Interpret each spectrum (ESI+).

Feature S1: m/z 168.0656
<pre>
(168.065,100) = precursor
(150.055,26) = C8H8NO2+
(144.958,13)
(140.071,10) = C7H10NO2+
(138.055,82) = C7H8NO2+
(127.039,54) = C6H7O3+
(126.055,72) = C6H8NO2+
(122.060,17) = C7H8NO+
(116.966,10)
(109.029,30) = C6H5O2+
(99.044,12) = C5H7O2+
(98.060,17) = C5H8NO+
(96.044,30) = C5H6NO+
(81.033,12) = C5H5O+
</pre>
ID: The ion is C8H10NO3+. Elutes at 3.0 min.

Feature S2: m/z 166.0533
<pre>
(166.051,24)
(149.027,16) = C5H9O3S+
(148.112,19)
(145.968,3)
(140.086,2)
(138.064,2)
(138.054,3)
(120.081,4)
(102.055,17) = C4H8NO2+ (piece *CCC(N)C(=O)O)
(75.026,22)
(74.060,2) = C3H8NO+
(74.024,100) = C2H4NO2+
(56.050,22) = C3H6N+
</pre>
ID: Putatively Methionine sulfoxide (C5H11NO3S, [M+H]+): CS(=O)CCC(N)C(=O)O. Compound class: Organic acids and derivatives > Carboxylic acids and derivatives. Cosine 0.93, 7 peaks. Elutes at 2.8 min.

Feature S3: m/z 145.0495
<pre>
(145.050,51) = precursor
(127.039,29) = C6H7O3+
(109.029,11)
(99.044,76) = C5H7O2+
(97.028,28) = C5H5O2+
(87.008,9)
(85.028,100) = C4H5O2+
(81.034,22) = C5H5O+
(71.049,23) = C4H7O+
(69.034,35) = C4H5O+
(61.029,12) = C2H5O2+
(57.034,16) = C3H5O+
(55.018,7) = C3H3O+
(53.039,9) = C4H5+
</pre>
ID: Level 3: related to the [M+H-H2O]+ ion of Monomethyl glutaric acid, COC(=O)CCCC(=O)O, with +O (+15.9949 Da). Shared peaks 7, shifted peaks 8. Ion formula C6H9O4+. Most simply an extra oxygen (hydroxylated or oxidized form), position undetermined. The link is tentative. Elutes at 1.8 min.

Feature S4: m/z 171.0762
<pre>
(171.077,78) = precursor
(153.066,14) = C7H9N2O2+
(153.054,12)
(141.066,7) = C6H9N2O2+
(130.050,24) = C5H8NO3+
(125.060,8)
(123.055,9) = C6H7N2O+
(107.060,18) = C6H7N2+
(97.065,7) = C6H9O+
(89.071,100) = C3H9N2O+
(84.044,16) = C4H6NO+
(83.085,13) = C6H11+
(72.044,54) = C3H6NO+
(55.055,6) = C4H7+
</pre>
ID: The ion is C7H11N2O3+. Elutes at 3.2 min.

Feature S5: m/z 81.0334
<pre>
(81.033,100) = precursor
(79.054,7)
(53.039,80) = C4H5+
(51.023,3) = C4H3+
</pre>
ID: The ion is C5H5O+. Elutes at 2.2 min.

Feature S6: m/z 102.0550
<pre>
(102.055,40) = precursor
(87.068,39)
(85.028,43) = C4H5O2+
(84.089,13)
(84.052,15)
(84.044,56) = C4H6NO+
(74.096,16)
(74.068,11)
(74.060,15) = C3H8NO+
(60.045,100) = C2H6NO+
(58.065,13) = C3H8N+
(57.034,18) = C3H5O+
(56.058,26)
(56.050,40) = C3H6N+
</pre>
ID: The ion is C4H8NO2+. Possibly formed in the source. Elutes at 1.9 min.

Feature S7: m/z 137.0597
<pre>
(137.060,100) = precursor
(119.049,13) = C8H7O+
(109.101,5)
(109.065,28) = C7H9O+
(95.085,76)
(95.049,12) = C6H7O+
(93.070,5) = C7H9+
(91.054,21) = C7H7+
(90.948,7)
(81.070,99) = C6H9+
(79.054,13) = C6H7+
(69.070,4)
(67.054,10) = C5H7+
(57.070,8)
</pre>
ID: The ion is C8H9O2+. Elutes at 2.0 min.

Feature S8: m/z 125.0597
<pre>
(125.060,100) = precursor
(107.049,23) = C7H7O+
(97.075,8)
(97.065,49) = C6H9O+
(97.028,50) = C5H5O2+
(95.049,9) = C6H7O+
(83.049,29) = C5H7O+
(81.070,9) = C6H9+
(79.054,53) = C6H7+
(79.018,35) = C5H3O+
(69.070,12) = C5H9+
(69.034,22) = C4H5O+
(57.034,7) = C3H5O+
(55.018,12) = C3H3O+
</pre>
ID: The ion is C7H9O2+. Elutes at 1.9 min.

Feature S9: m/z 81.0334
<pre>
(81.034,100) = precursor
(79.054,10)
(53.039,79) = C4H5+
(51.023,2)
</pre>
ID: The ion is C5H5O+. Elutes at 2.6 min.

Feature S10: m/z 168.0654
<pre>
(168.065,14) = precursor
(150.055,7) = C8H8NO2+
(138.055,100) = C7H8NO2+
(127.039,7) = C6H7O3+
(126.055,35) = C6H8NO2+
(124.039,2)
(122.060,5) = C7H8NO+
(109.028,5) = C6H5O2+
(108.044,2)
(98.060,16) = C5H8NO+
(96.044,31) = C5H6NO+
(81.033,4)
</pre>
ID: The ion is C8H10NO3+. Elutes at 1.7 min.

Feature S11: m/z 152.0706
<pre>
(152.071,84) = precursor
(134.060,100) = C8H8NO+
(124.076,10) = C7H10NO+
(110.060,29) = C6H8NO+
(96.081,2)
(88.039,3)
</pre>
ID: The ion is C8H10NO2+. Elutes at 1.7 min.

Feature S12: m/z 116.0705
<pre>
(116.071,28) = precursor
(98.071,5)
(70.065,100) = C4H8N+
(69.034,2)
(59.073,5)
(58.065,5) = C3H8N+
</pre>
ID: The ion is C5H10NO2+. Possibly formed in the source. Elutes at 2.0 min.

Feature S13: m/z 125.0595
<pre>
(125.060,100) = precursor
(107.049,24) = C7H7O+
(97.076,15)
(97.065,50) = C6H9O+
(97.028,59) = C5H5O2+
(96.068,10)
(95.049,11) = C6H7O+
(83.049,25) = C5H7O+
(83.013,8) = C4H3O2+
(79.054,52) = C6H7+
(79.018,35) = C5H3O+
(69.070,13) = C5H9+
(69.034,24) = C4H5O+
(55.018,14) = C3H3O+
</pre>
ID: The ion is C7H9O2+. Elutes at 2.5 min.

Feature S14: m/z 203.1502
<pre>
(203.150,100) = precursor
(172.108,22) = C7H14N3O2+
(158.129,13) = C7H16N3O+
(158.093,3)
(133.097,12) = C5H13N2O2+
(126.102,1) = C6H12N3+
(116.071,33) = C5H10NO2+
(115.086,9) = C5H11N2O+
(114.067,1)
(88.087,18) = C3H10N3+
(72.081,2) = C4H10N+
(71.060,6) = C3H7N2+
(70.065,16) = C4H8N+
</pre>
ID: Level 2: Symmetric dimethylarginine | C8H18N4O2 | [M+H]+ | CN=C(NC)NCCCC(N)C(=O)O Could also be N,N-dimethylarginine (CN(C)C(N)=NCCCC(N)C(=O)O). Class: Organic acids and derivatives / Carboxylic acids and derivatives. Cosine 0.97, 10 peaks. Elutes at 2.0 min.

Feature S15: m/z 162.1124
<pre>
(162.112,100) = precursor
(150.969,2)
(144.066,10)
(132.967,3)
(126.055,15)
(125.961,2)
(116.071,4) = C5H10NO2+
(114.956,2)
(103.039,16) = C4H7O3+
(102.091,4) = C5H12NO+
(98.060,3) = C5H8NO+
(85.028,3) = C4H5O2+
(60.081,9) = C3H10N+
(55.935,2)
</pre>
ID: The ion is C7H16NO3+. Elutes at 2.9 min.

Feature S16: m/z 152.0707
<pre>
(152.071,100) = precursor
(134.060,5) = C8H8NO+
(125.046,2)
(111.044,2)
(110.060,73) = C6H8NO+
(108.044,2)
(107.960,2)
(59.073,2)
</pre>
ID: The ion is C8H10NO2+. Elutes at 3.2 min.

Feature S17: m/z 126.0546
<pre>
(126.055,51) = precursor
(109.029,4) = C6H5O2+
(108.044,9) = C6H6NO+
(107.951,5)
(98.060,17) = C5H8NO+
(96.045,4) = C5H6NO+
(84.081,4)
(84.044,100) = C4H6NO+
(81.034,7) = C5H5O+
(80.049,20) = C5H6N+
(72.044,16) = C3H6NO+
(70.065,4) = C4H8N+
(56.050,6) = C3H6N+
(55.055,3)
</pre>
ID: The ion is C6H8NO2+. Possibly formed in the source. Elutes at 2.6 min.

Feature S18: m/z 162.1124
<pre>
(162.112,100) = precursor
(144.066,3)
(116.071,4) = C5H10NO2+
(103.039,14) = C4H7O3+
(102.091,4) = C5H12NO+
(98.060,8) = C5H8NO+
(85.028,3) = C4H5O2+
(60.081,13) = C3H10N+
(58.065,1) = C3H8N+
</pre>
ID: The ion is C7H16NO3+. Elutes at 1.9 min.

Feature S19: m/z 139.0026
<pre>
(139.003,5) = precursor
(129.018,7)
(121.065,3)
(121.028,13)
(111.081,3)
(111.044,6)
(111.008,66) = C5H3O3+
(97.065,2)
(97.028,2)
(95.049,3)
(93.070,4)
(83.049,3)
(68.997,100) = C3HO2+
(55.018,7) = C3H3O+
</pre>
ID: The ion is C6H3O4+. This ion alone may not settle the call. Elutes at 2.8 min.

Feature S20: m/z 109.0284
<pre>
(109.028,76) = precursor
(81.070,6)
(81.033,100) = C5H5O+
(79.054,3)
(67.054,2)
(55.018,8) = C3H3O+
(53.039,44) = C4H5+
</pre>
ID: The ion is C6H5O2+. Elutes at 2.1 min.

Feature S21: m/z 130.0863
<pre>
(130.086,22) = precursor
(120.023,4)
(111.968,3)
(102.022,3)
(97.008,10)
(88.952,3)
(86.006,3)
(84.081,25) = C5H10N+
(84.044,100) = C4H6NO+
(74.024,8) = C2H4NO2+
(70.942,4)
(70.001,5)
(68.997,7) = C3HO2+
(56.050,4)
</pre>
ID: The ion is C6H12NO2+. Class: Carboxylic acids and derivatives. Elutes at 2.9 min.

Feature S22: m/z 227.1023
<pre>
(227.103,41) = precursor
(209.092,11) = C10H13N2O3+
(181.097,16) = C9H13N2O2+
(116.071,100) = C5H10NO2+
(84.044,38) = C4H6NO+ (piece *C1CCC(=O)N1)
(83.060,3)
(70.065,20) = C4H8N+ pyrrolinium (proline/pyrrolidine immonium)
</pre>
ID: Level 2: PyroGlu-Pro | C10H14N2O4 | [M+H]+ | O=C1CCC(C(=O)N2CCCC2C(=O)O)N1. (Organic acids and derivatives > Carboxylic acids and derivatives). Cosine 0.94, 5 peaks. Elutes at 2.7 min.

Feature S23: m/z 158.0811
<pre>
(158.081,100) = precursor
(140.071,16) = C7H10NO2+
(129.979,8)
(125.003,46)
(116.071,5) = C5H10NO2+
(112.076,9) = C6H10NO+
(111.968,9)
(110.060,6) = C6H8NO+
(106.992,16)
(99.044,23) = C5H7O2+
(98.060,10) = C5H8NO+
(97.008,14)
(96.044,53) = C5H6NO+
(71.049,7) = C4H7O+
</pre>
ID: The ion is C7H12NO3+. Elutes at 3.0 min.
Structure candidates for C7H11NO3 [M+H]+, most likely first: 0.13 Paramethadione, CCC1(C)OC(=O)N(C)C1=O; 0.04 3-(2-methyl-4,5-dihydro-1,3-oxazol-5-yl)propanoic acid, CC1=NCC(CCC(=O)O)O1; 0.04 O=C1C(O)CC2CCC1(O)N2 (in silico); 0.79 none of these

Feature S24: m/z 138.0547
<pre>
(138.055,100) = precursor
(121.028,9) = C7H5O2+
(120.045,2)
(110.068,4)
(110.060,8) = C6H8NO+
(97.028,5) = C5H5O2+
(96.089,12)
(96.044,65) = C5H6NO+
(95.085,4)
(92.058,3)
(82.073,8)
(82.065,9) = C5H8N+
(81.070,6)
(69.034,19) = C4H5O+
</pre>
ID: The ion is C7H8NO2+. Elutes at 2.4 min.

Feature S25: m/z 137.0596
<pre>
(137.060,81) = precursor
(119.049,9) = C8H7O+
(109.101,6)
(109.065,18) = C7H9O+
(108.958,6)
(95.085,85)
(95.049,9) = C6H7O+
(91.054,17) = C7H7+
(90.948,18)
(81.070,100) = C6H9+
(81.000,9)
(79.054,9) = C6H7+
(67.054,9) = C5H7+
(57.070,8)
</pre>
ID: The ion is C8H9O2+. Elutes at 2.4 min.

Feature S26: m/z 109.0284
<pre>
(109.028,89) = precursor
(81.070,5)
(81.033,100) = C5H5O+
(79.054,3)
(67.054,3)
(55.018,14) = C3H3O+
(53.039,42) = C4H5+
</pre>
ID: The ion is C6H5O2+. Elutes at 2.6 min.

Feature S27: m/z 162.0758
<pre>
(162.076,20) = precursor
(145.049,15) = C6H9O4+
(144.066,3) = C6H10NO3+
(130.050,44) = C5H8NO3+
(116.071,100) = C5H10NO2+
(103.064,15)
(103.039,4) = C4H7O3+
(102.063,8)
(102.055,4) = C4H8NO2+ (piece *CCC(N)C(=O)O)
(84.044,100) = C4H6NO+
(61.084,5)
(60.081,19)
(56.050,10) = C3H6N+
(55.055,3)
</pre>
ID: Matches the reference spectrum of Glutamic acid gamma methyl ester. Formula C6H11NO4, ion [M+H]+, structure COC(=O)CCC(N)C(=O)O. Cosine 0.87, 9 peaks. Elutes at 2.6 min.

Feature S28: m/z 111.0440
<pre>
(111.044,100) = precursor
(93.033,2) = C6H5O+
(85.028,2) = C4H5O2+
(83.049,37) = C5H7O+
(82.053,1)
(69.033,2) = C4H5O+
(68.997,1)
(67.054,2) = C5H7+
(65.039,7) = C5H5+
(55.055,32) = C4H7+
(55.018,2) = C3H3O+
(53.039,1)
</pre>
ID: The ion is C6H7O2+. Elutes at 2.2 min.

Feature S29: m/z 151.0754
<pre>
(151.075,100) = precursor
(133.065,21) = C9H9O+
(123.080,22) = C8H11O+
(123.044,49) = C7H7O2+
(109.065,17) = C7H9O+
(105.070,34) = C8H9+
(97.028,11) = C5H5O2+
(95.086,20) = C7H11+
(95.049,41) = C6H7O+
(81.033,39) = C5H5O+
(79.054,12) = C6H7+
(67.054,38) = C5H7+
(55.018,17) = C3H3O+
(53.039,8) = C4H5+
</pre>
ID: The ion is C9H11O2+. Elutes at 2.1 min.

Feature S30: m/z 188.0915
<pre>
(188.092,79) = precursor
(173.016,4)
(170.040,29)
(169.036,21)
(164.985,5)
(138.821,4)
(128.070,10) = C6H10NO2+
(126.055,70) = C6H8NO2+
(88.022,5)
(87.044,10) = C4H7O2+
(85.028,25) = C4H5O2+
(84.044,100) = C4H6NO+
(61.029,11) = C2H5O2+
(59.049,5) = C3H7O+
</pre>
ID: The ion is C8H14NO4+. Elutes at 2.7 min.
Structure candidates for C8H15NO5 [M+H-H2O]+, most likely first: 0.44 2-(Acetylamino)-2,6-Dideoxy-Alpha-Galactopyranose, CC(=O)NC1C(O)OC(C)C(O)C1O; 0.05 N-(3,4,5-trihydroxy-6-methyloxan-2-yl)acetamide, CC(=O)NC1OC(C)C(O)C(O)C1O; 0.51 none of these

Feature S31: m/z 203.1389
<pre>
(203.139,76) = precursor
(186.113,4) = C9H16NO3+
(185.128,6) = C9H17N2O2+
(143.118,17) = C7H15N2O+
(126.091,10) = C7H12NO+
(125.107,5) = C7H13N2+
(116.071,12) = C5H10NO2+
(114.091,12) = C6H12NO+
(111.044,6) = C6H7O2+
(100.076,100) = C5H10NO+
(85.028,2)
(83.049,2)
(72.044,2)
(60.045,3)
</pre>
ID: The ion is C9H19N2O3+. Elutes at 2.7 min.

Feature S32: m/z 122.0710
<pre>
(122.071,100) = precursor
(105.033,20)
(95.049,2)
(94.065,2)
(81.045,76) = C4H5N2+
(80.049,8) = C5H6N+
(79.054,14)
(66.042,2)
(62.929,2)
(54.034,4) = C3H4N+
</pre>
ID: The ion is C6H8N3+. Elutes at 1.9 min.

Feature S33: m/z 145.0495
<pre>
(145.050,100) = precursor
(127.039,52) = C6H7O3+
(101.023,6) = C4H5O3+
(99.044,94) = C5H7O2+
(97.028,12) = C5H5O2+
(87.008,22)
(85.028,53) = C4H5O2+
(83.013,8)
(81.034,24) = C5H5O+
(73.028,6) = C3H5O2+
(71.049,29) = C4H7O+
(69.034,21) = C4H5O+
(57.034,13) = C3H5O+
(53.039,8) = C4H5+
</pre>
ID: Level 3: related to the [M+H-H2O]+ ion of Monomethyl glutaric acid, COC(=O)CCCC(=O)O, with +O (+15.9949 Da). (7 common, 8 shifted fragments) That gives C6H9O4+. Most simply an extra oxygen (hydroxylated or oxidized form), position undetermined. The link is tentative. Elutes at 2.2 min.

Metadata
Organism: Homo sapiens
Preparation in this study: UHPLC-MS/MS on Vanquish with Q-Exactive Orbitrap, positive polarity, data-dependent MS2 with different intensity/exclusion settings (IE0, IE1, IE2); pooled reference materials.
Sample metadata: method: LC-MS/MS positive, data-dependent MS2 setting IE1; material: breast milk
Data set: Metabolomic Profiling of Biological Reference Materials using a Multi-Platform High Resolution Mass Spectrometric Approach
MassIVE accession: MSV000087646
